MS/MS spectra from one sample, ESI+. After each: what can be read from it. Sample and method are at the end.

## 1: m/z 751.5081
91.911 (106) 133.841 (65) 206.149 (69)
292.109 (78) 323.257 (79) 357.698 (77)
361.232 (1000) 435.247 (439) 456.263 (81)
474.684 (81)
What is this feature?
Unassigned. Retention time: 5.4 min.

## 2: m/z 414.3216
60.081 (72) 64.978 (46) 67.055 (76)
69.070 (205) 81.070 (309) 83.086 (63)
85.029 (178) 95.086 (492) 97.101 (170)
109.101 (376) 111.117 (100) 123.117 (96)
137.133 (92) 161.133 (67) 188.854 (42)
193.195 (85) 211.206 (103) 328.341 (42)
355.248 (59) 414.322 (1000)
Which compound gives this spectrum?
Ion formula C23H44NO5+; adduct and structure open. Estimated probability 1.00. Retention time: 5.7 min.
Assigned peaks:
- 60.081 = C3H10N+
- 67.055 = C5H7+
- 69.070 = C5H9+
- 81.070 = C6H9+
- 83.086 = C6H11+
- 85.029 = C4H5O2+
- 95.086 = C7H11+
- 97.101 = C7H13+
- 109.101 = C8H13+
- 111.117 = C8H15+
- 123.117 = C9H15+
- 137.133 = C10H17+
- 161.133 = C12H17+
- 193.195 = C14H25+
- 211.206 = C14H27O+
- 355.248 = C20H35O5+ (C3H9N lost)
- 414.322 = precursor

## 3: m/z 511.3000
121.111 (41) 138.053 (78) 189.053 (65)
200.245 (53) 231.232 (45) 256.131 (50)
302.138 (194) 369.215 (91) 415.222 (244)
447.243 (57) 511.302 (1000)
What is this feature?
Unknown. Retention time: 4.5 min.

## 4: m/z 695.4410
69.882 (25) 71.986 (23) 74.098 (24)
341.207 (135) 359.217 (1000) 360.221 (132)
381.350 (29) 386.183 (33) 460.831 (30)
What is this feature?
No confident match or formula. Retention time: 5.7 min.

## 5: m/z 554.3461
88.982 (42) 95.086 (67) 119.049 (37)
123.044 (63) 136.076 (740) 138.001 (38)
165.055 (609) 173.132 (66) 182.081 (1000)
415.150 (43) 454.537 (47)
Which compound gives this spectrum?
Ion formula C33H48NO6+; adduct and structure open. Estimated probability 1.00. Retention time: 4.5 min.
Assigned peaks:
- 95.086 = C7H11+
- 123.044 = C7H7O2+
- 136.076 = C8H10NO+
- 165.055 = C9H9O3+
- 173.132 = C13H17+
- 182.081 = C9H12NO3+

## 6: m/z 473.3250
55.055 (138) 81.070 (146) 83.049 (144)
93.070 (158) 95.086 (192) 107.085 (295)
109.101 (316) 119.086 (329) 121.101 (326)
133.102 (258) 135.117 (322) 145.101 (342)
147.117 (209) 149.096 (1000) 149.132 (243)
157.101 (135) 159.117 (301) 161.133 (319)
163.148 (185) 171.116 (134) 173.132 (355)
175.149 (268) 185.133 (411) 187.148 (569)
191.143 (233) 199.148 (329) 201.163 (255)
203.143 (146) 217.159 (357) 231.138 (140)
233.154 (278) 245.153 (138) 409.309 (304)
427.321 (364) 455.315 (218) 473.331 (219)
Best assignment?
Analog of Platanic acid (CC(=O)C1CCC2(C(=O)O)CCC3(C)C(CCC4C5(C)CCC(O)C(C)(C)C5CCC43C)C12); mass difference +13.9793, +O -H2. Likely C29H44O5, observed as [M+H]+. Reads as CH2 oxidized to a carbonyl. The formula is firmer than the structure. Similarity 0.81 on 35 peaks. Retention time: 5.3 min.
Assigned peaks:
- 81.070 = C6H9+
- 93.070 = C7H9+
- 95.086 = C7H11+
- 107.085 = C8H11+
- 109.101 = C8H13+
- 119.086 = C9H11+
- 121.101 = C9H13+
- 133.102 = C10H13+
- 135.117 = C10H15+
- 145.101 = C11H13+
- 147.117 = C11H15+
- 149.096 = C10H13O+
- 149.132 = C11H17+
- 159.117 = C12H15+
- 161.133 = C12H17+
- 163.148 = C12H19+
- 171.116 = C13H15+
- 173.132 = C13H17+
- 175.149 = C13H19+
- 185.133 = C14H17+
- 187.148 = C14H19+
- 191.143 = C13H19O+
- 201.163 = C15H21+
- 203.143 = C14H19O+
- 217.159 = C15H21O+
- 233.154 = C15H21O2+
- 409.309 = C28H41O2+ (CH2O2 + H2O lost)
- 427.321 = C28H43O3+ (CH2O2 lost)
- 455.315 = C29H43O4+ (H2O lost)
- 473.331 = precursor

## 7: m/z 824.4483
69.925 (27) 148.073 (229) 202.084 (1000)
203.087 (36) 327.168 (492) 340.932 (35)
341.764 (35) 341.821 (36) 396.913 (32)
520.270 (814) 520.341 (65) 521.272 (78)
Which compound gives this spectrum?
Unknown. Retention time: 5.0 min.

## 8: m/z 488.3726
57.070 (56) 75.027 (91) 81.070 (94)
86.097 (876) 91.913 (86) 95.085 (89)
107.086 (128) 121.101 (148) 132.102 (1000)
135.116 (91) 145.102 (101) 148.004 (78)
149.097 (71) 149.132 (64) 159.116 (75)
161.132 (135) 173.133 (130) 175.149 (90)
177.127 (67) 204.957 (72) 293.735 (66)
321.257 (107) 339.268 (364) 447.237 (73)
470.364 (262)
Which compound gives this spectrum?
Ion formula C30H50NO4+; adduct and structure open. Class: Steroids and steroid derivatives. Estimated probability 1.00. Retention time: 5.3 min.
Assigned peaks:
- 57.070 = C4H9+
- 81.070 = C6H9+
- 86.097 = C5H12N+
- 95.085 = C7H11+
- 107.086 = C8H11+
- 121.101 = C9H13+
- 132.102 = C6H14NO2+
- 135.116 = C10H15+
- 145.102 = C11H13+
- 149.132 = C11H17+
- 159.116 = C12H15+
- 161.132 = C12H17+
- 173.133 = C13H17+
- 175.149 = C13H19+
- 177.127 = C12H17O+
- 339.268 = C24H35O+
- 470.364 = C30H48NO3+ (H2O lost)

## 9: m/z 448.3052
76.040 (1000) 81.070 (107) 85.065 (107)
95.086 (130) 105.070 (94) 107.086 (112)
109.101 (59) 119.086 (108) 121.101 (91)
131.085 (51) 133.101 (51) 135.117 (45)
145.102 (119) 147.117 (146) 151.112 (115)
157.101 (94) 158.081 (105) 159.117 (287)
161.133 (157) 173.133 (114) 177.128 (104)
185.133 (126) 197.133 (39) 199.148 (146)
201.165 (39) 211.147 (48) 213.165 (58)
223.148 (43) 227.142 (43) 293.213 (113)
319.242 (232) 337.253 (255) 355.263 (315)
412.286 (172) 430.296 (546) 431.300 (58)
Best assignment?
C26H42NO5+; most likely C26H41NO5 as [M+H]+. No structure assigned. Estimated probability 0.97. Retention time: 4.1 min.
Assigned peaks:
- 76.040 = C2H6NO2+
- 81.070 = C6H9+
- 85.065 = C5H9O+
- 95.086 = C7H11+
- 105.070 = C8H9+
- 107.086 = C8H11+
- 109.101 = C8H13+
- 119.086 = C9H11+
- 121.101 = C9H13+
- 131.085 = C10H11+
- 133.101 = C10H13+
- 135.117 = C10H15+
- 145.102 = C11H13+
- 147.117 = C11H15+
- 151.112 = C10H15O+
- 157.101 = C12H13+
- 158.081 = C7H12NO3+
- 159.117 = C12H15+
- 161.133 = C12H17+
- 173.133 = C13H17+
- 177.128 = C12H17O+
- 185.133 = C14H17+
- 199.148 = C15H19+
- 211.147 = C16H19+
- 213.165 = C16H21+
- 223.148 = C17H19+
- 319.242 = C24H31+
- 337.253 = C24H33O+
- 355.263 = C24H35O2+ (C2H7NO3 lost)
- 412.286 = C26H38NO3+ (2 H2O lost)
- 430.296 = C26H40NO4+ (H2O lost)
Ranked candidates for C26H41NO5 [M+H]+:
- 7-oxo-glycolithocholate, CC(CCC(=O)NCC(=O)O)C1CCC2C3C(=O)CC4CC(O)CCC4(C)C3CCC12C (0.18)
- CC(CCC(=O)NCC(=O)O)C1CCC2C3CC(=O)C4CC(O)CCC4(C)C3CCC12C (in silico) (0.03)
- other (0.79)

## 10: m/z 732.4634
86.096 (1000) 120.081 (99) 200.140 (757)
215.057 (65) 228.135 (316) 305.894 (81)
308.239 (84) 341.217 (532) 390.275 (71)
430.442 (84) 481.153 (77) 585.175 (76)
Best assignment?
C37H62N7O8+; most likely C37H61N7O8 as [M+H]+. No structure assigned. Estimated probability 0.96. Retention time: 4.3 min.
Assigned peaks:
- 86.096 = C5H12N+
- 120.081 = C8H10N+
- 200.140 = C9H18N3O2+
- 215.057 = C10H7N4O2+
- 308.239 = C22H30N+
- 341.217 = C15H33O8+
- 390.275 = C22H36N3O3+
- 430.442 = C30H56N+

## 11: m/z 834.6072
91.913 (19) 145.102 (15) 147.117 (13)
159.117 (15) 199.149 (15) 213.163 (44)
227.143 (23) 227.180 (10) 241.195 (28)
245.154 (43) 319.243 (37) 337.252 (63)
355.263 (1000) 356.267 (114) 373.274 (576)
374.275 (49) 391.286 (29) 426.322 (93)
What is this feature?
Ion formula C48H84NO10+; adduct and structure open. Estimated probability 0.95. Retention time: 5.0 min.
Assigned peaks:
- 245.154 = C16H21O2+
- 337.252 = C24H33O+
- 355.263 = C24H35O2+
- 373.274 = C24H37O3+
- 426.322 = C24H44NO5+

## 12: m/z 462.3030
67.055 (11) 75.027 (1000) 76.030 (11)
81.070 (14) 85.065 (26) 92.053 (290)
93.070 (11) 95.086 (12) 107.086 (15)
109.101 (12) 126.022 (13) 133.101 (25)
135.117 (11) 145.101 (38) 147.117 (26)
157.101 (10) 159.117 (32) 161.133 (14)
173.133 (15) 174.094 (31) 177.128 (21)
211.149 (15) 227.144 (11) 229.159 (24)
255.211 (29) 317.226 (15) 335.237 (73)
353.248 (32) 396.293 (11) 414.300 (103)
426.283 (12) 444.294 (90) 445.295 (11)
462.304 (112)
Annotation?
Best ion formula, uncertain: C27H44NO3S+. Estimated probability 0.59. Retention time: 5.0 min.
Assigned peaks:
- 75.027 = C3H7S+
- 92.053 = C3H10NS+
- 335.237 = C24H31O+
- 414.300 = C26H40NO3+ (CH4S lost)
- 444.294 = C27H42NO2S+ (H2O lost)
- 462.304 = precursor

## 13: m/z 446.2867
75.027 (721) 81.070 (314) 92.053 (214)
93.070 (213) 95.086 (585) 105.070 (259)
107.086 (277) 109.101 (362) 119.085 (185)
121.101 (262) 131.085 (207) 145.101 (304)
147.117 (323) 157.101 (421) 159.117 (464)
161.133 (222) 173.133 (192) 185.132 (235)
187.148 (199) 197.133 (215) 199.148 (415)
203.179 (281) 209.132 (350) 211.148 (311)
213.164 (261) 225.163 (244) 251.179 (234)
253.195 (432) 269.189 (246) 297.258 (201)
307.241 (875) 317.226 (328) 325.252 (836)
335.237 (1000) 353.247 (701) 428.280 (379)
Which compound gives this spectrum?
Ion formula C26H40NO5+; adduct and structure open. Estimated probability 0.99. Retention time: 4.2 min.
Assigned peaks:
- 81.070 = C6H9+
- 93.070 = C7H9+
- 95.086 = C7H11+
- 105.070 = C8H9+
- 107.086 = C8H11+
- 109.101 = C8H13+
- 119.085 = C9H11+
- 121.101 = C9H13+
- 131.085 = C10H11+
- 145.101 = C11H13+
- 147.117 = C11H15+
- 157.101 = C12H13+
- 159.117 = C12H15+
- 161.133 = C12H17+
- 173.133 = C13H17+
- 185.132 = C14H17+
- 187.148 = C14H19+
- 197.133 = C15H17+
- 199.148 = C15H19+
- 203.179 = C15H23+
- 209.132 = C16H17+
- 211.148 = C16H19+
- 213.164 = C16H21+
- 225.163 = C17H21+
- 251.179 = C19H23+
- 253.195 = C19H25+
- 269.189 = C19H25O+
- 297.258 = C22H33+
- 307.241 = C23H31+
- 317.226 = C24H29+
- 325.252 = C23H33O+
- 335.237 = C24H31O+
- 353.247 = C24H33O2+ (C2H7NO3 lost)
- 428.280 = C26H38NO4+ (H2O lost)
Ranked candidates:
- Glyco-delta22-omega-muricholic acid, CC(C=CC(=O)NCC(=O)O)C1CCC2C3C(O)C(O)C4CC(O)CCC4(C)C3CCC12C as [M+H-H2O]+ (0.06)
- CC(=CCC(=O)NCC(=O)O)C1CCC2C3C(=O)CC4CC(O)CCC4(C)C3CCC12C as [M+H]+ (in silico) (0.04)
- other (0.90)

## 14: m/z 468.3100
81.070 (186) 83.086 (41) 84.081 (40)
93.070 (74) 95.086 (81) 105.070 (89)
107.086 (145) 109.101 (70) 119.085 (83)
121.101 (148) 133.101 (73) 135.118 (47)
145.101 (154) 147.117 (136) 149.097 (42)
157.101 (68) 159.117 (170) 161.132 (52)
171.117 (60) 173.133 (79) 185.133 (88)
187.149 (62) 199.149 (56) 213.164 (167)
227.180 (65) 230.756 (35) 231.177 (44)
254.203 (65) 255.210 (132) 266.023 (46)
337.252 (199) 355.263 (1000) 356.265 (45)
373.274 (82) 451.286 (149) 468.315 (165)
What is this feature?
Best ion formula, uncertain: C29H42NO4+. Another ion of the same compound would help confirm this. Estimated probability 0.63. Retention time: 4.1 min.
Assigned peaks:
- 81.070 = C6H9+
- 83.086 = C6H11+
- 84.081 = C5H10N+
- 93.070 = C7H9+
- 95.086 = C7H11+
- 105.070 = C8H9+
- 107.086 = C8H11+
- 109.101 = C8H13+
- 119.085 = C9H11+
- 121.101 = C9H13+
- 133.101 = C10H13+
- 145.101 = C11H13+
- 147.117 = C11H15+
- 149.097 = C10H13O+
- 157.101 = C12H13+
- 159.117 = C12H15+
- 161.132 = C12H17+
- 171.117 = C13H15+
- 173.133 = C13H17+
- 185.133 = C14H17+
- 187.149 = C14H19+
- 199.149 = C15H19+
- 213.164 = C16H21+
- 227.180 = C17H23+
- 255.210 = C19H27+
- 337.252 = C24H33O+
- 355.263 = C24H35O2+
- 373.274 = C24H37O3+ (C5H5NO lost)
- 451.286 = C29H39O4+ (NH3 lost)
- 468.315 = precursor

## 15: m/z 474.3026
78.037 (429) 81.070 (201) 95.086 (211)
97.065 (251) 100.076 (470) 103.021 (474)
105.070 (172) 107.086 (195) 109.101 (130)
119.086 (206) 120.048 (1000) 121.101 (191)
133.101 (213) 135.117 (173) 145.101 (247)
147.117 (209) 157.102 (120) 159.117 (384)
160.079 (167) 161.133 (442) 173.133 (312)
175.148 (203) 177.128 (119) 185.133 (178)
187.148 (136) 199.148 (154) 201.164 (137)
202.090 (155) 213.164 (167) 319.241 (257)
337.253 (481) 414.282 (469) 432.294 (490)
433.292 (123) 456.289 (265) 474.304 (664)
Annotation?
Best ion formula, uncertain: C28H44NO3S+. Estimated probability 0.50. Retention time: 4.8 min.
Assigned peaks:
- 78.037 = C2H8NS+
- 81.070 = C6H9+
- 95.086 = C7H11+
- 97.065 = C6H9O+
- 100.076 = C5H10NO+
- 103.021 = C4H7OS+
- 105.070 = C8H9+
- 107.086 = C8H11+
- 109.101 = C8H13+
- 119.086 = C9H11+
- 120.048 = C4H10NOS+
- 121.101 = C9H13+
- 133.101 = C10H13+
- 135.117 = C10H15+
- 145.101 = C11H13+
- 147.117 = C11H15+
- 157.102 = C12H13+
- 159.117 = C12H15+
- 160.079 = C7H14NOS+
- 161.133 = C12H17+
- 173.133 = C13H17+
- 175.148 = C13H19+
- 177.128 = C12H17O+
- 185.133 = C14H17+
- 187.148 = C14H19+
- 199.148 = C15H19+
- 201.164 = C15H21+
- 202.090 = C9H16NO2S+
- 213.164 = C16H21+
- 319.241 = C24H31+
- 337.253 = C24H33O+
- 414.282 = C26H40NOS+ (C2H4O2 lost)
- 432.294 = C26H42NO2S+ (C2H2O lost)
- 474.304 = precursor

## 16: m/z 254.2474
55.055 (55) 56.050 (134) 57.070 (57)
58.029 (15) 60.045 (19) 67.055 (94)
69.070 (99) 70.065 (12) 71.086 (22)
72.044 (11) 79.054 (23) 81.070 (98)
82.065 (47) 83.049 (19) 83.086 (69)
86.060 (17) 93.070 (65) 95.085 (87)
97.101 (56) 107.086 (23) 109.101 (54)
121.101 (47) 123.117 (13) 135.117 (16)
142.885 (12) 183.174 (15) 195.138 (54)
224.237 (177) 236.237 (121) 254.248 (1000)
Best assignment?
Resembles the [M+H-H2O]+ spectrum of SPB 18:1;O2 (m/z 282.2791); the precursor differs by -C2H4. Ion formula C16H32NO+. The link is tentative. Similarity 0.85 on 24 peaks. Retention time: 5.2 min.
Assigned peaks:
- 55.055 = C4H7+
- 56.050 = C3H6N+
- 57.070 = C4H9+
- 58.029 = C2H4NO+
- 60.045 = C2H6NO+
- 67.055 = C5H7+
- 69.070 = C5H9+
- 70.065 = C4H8N+
- 71.086 = C5H11+
- 72.044 = C3H6NO+
- 79.054 = C6H7+
- 81.070 = C6H9+
- 82.065 = C5H8N+
- 83.049 = C5H7O+
- 83.086 = C6H11+
- 86.060 = C4H8NO+
- 93.070 = C7H9+
- 95.085 = C7H11+
- 97.101 = C7H13+
- 107.086 = C8H11+
- 109.101 = C8H13+
- 121.101 = C9H13+
- 224.237 = C15H30N+ (CH2O lost)
- 236.237 = C16H30N+ (H2O lost)
- 254.248 = precursor

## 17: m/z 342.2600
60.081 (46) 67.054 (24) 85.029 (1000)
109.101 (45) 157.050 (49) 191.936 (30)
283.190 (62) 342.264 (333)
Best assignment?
Unknown. Retention time: 5.0 min.

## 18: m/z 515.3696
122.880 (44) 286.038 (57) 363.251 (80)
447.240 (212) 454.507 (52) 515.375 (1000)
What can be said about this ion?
No annotation. Retention time: 5.4 min.

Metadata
Sample origin: Rattus norvegicus
MS platform: Q Exactive
Preparation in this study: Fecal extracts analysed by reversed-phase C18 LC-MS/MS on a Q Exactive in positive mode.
Treatment: control diet
Material: feces
Study: ONR Primary - Rat - fecal
